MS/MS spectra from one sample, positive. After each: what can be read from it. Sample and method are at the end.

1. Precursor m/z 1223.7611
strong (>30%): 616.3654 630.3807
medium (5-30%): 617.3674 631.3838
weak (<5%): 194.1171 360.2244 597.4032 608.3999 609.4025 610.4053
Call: Unassigned. It comes off at 5.9 min.

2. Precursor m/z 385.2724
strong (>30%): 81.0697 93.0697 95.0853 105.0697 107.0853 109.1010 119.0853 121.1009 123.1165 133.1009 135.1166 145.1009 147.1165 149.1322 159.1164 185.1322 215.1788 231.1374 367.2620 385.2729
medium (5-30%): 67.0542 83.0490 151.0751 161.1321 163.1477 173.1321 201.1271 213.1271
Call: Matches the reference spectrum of terpestacin. Formula C25H38O4, ion [M+H-H2O]+, structure CC1=CCC2(C)C(=O)C(O)=C(C(C)CO)C2CC=C(C)C(O)CCC(C)=CCC1. Belongs to Organic oxygen compounds > Organooxygen compounds. It comes off at 5.7 min.

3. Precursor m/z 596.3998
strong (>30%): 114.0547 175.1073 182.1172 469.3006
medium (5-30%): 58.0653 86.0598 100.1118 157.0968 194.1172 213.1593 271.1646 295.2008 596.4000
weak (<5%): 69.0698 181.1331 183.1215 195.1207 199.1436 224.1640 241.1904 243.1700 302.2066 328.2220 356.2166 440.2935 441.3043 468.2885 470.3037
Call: Ion C30H54N5O7+, likely [M+H]+ of C30H53N5O7; structure open. Likely class: Peptidomimetics. It comes off at 5.9 min.

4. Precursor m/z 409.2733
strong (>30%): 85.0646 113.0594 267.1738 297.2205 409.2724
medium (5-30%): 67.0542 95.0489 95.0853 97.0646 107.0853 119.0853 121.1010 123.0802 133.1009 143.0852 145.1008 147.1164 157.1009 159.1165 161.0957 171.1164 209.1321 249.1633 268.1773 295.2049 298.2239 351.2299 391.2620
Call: Ion formula probably C27H37O3+. It comes off at 5.6 min.

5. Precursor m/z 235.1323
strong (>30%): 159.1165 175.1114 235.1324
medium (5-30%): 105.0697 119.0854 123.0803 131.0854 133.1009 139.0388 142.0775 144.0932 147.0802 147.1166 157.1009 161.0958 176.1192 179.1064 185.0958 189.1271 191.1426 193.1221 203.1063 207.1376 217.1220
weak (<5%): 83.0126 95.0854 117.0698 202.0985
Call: Ion formula C14H19O3+; adduct and structure open. Likely class: Pyrans. It comes off at 5.6 min.

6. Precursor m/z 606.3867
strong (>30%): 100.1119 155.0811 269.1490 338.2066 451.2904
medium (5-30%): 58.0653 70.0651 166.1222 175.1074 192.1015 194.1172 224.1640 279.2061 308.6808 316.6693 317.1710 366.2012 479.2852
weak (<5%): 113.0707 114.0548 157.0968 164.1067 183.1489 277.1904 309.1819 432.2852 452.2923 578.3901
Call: Ion C31H52N5O7+, likely [M+H]+ of C31H51N5O7; structure open. Likely class: Peptidomimetics. It comes off at 5.5 min.

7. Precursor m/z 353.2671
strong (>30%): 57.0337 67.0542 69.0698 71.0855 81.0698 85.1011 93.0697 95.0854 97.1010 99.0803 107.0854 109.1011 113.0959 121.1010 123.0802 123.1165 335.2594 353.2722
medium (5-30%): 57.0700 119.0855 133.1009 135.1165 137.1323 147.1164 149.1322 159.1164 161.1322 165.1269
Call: Level 3: C21H36O4 | [M+H]+ | MG 18:3 or isomer. Class: monoacylglycerol. It comes off at 5.7 min.

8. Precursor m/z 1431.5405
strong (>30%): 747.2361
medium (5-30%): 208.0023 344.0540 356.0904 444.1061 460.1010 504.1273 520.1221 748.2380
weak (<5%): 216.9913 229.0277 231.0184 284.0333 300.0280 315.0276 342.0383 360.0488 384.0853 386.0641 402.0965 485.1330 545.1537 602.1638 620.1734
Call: No confident match or formula. It comes off at 5.5 min.

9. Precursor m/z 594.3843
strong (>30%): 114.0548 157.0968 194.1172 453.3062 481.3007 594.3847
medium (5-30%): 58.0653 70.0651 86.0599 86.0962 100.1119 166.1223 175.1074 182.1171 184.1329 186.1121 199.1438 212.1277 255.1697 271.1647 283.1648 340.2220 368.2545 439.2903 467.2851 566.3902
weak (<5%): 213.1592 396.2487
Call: Ion formula C30H52N5O7+; adduct and structure open. Likely class: Peptidomimetics. It comes off at 5.5 min.

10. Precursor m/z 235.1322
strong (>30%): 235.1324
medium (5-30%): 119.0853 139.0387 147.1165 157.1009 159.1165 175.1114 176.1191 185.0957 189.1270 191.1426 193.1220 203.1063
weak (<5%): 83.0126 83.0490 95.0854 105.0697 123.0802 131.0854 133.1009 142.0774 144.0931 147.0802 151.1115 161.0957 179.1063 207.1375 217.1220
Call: Ion formula C14H19O3+; adduct and structure open. Likely class: Pyrans. It comes off at 5.9 min.

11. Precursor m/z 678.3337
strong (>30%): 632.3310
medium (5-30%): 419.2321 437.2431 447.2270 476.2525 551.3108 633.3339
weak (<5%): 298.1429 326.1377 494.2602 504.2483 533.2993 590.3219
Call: Unassigned. It comes off at 5.6 min.

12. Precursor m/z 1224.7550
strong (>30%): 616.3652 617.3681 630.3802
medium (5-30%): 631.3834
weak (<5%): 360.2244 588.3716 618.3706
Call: No confident match or formula. It comes off at 5.7 min.

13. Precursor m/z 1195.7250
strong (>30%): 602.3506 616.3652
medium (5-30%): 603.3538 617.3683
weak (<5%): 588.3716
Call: Not annotated. It comes off at 5.6 min.

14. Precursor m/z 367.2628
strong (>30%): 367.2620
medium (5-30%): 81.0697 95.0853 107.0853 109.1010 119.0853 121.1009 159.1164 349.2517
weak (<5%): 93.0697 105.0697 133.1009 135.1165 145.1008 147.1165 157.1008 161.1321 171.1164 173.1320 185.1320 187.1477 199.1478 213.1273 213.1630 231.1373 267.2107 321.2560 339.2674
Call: Ion formula C25H35O2+; adduct and structure open. Likely class: Prenol lipids. It comes off at 5.6 min.

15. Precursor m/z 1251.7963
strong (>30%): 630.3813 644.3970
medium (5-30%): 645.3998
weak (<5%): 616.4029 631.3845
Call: Not annotated. It comes off at 6.0 min.

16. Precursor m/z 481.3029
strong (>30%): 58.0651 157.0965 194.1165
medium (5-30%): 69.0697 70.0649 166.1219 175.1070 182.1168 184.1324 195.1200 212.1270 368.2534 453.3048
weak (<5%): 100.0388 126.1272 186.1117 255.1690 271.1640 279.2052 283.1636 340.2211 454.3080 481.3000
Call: Ion C24H41N4O6+, likely [M+H]+ of C24H40N4O6; structure open. Likely class: Peptidomimetics. It comes off at 5.8 min.

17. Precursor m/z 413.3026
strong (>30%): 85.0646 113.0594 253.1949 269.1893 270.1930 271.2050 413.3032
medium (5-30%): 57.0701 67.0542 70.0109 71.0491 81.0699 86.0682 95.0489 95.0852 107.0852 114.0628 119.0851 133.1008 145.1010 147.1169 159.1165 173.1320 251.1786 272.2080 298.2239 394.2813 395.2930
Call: Ion formula C27H41O3+; adduct and structure open. May be an in-source fragment. It comes off at 5.7 min.

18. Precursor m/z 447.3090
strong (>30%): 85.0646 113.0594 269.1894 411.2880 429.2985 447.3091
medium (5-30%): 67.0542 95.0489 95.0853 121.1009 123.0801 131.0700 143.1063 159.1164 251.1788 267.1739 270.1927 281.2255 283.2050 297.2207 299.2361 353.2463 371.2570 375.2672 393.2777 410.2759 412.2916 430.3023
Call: Ion formula C27H43O5+; adduct and structure open. Likely class: Steroids and steroid derivatives. It comes off at 5.9 min.

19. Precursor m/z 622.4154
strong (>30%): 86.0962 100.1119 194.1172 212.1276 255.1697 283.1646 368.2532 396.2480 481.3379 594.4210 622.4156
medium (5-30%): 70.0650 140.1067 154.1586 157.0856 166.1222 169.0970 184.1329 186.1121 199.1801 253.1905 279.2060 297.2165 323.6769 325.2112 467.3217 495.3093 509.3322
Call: Ion C32H56N5O7+, likely [M+H]+ of C32H55N5O7; structure open. Likely class: Peptidomimetics. It comes off at 5.9 min.

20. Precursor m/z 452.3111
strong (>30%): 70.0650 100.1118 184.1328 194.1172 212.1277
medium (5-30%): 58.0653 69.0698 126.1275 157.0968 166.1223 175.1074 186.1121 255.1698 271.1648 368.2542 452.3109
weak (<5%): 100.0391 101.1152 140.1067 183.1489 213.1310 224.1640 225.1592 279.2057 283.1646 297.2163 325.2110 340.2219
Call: Ion C24H42N3O5+, likely [M+H]+ of C24H41N3O5; structure open. Likely class: Peptidomimetics. It comes off at 5.6 min.

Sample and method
Organism: Alternaria
MS platform: Q Exactive
Study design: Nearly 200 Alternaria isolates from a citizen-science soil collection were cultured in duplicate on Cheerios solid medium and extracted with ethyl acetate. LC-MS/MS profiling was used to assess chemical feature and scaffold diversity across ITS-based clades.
Run details: material: fungal culture extract; extract: ethyl acetate; method: C18 reverse phase, positive ESI, Q Exactive; time: 3 weeks
Study: Chemical and Genetic Fungal Diversity
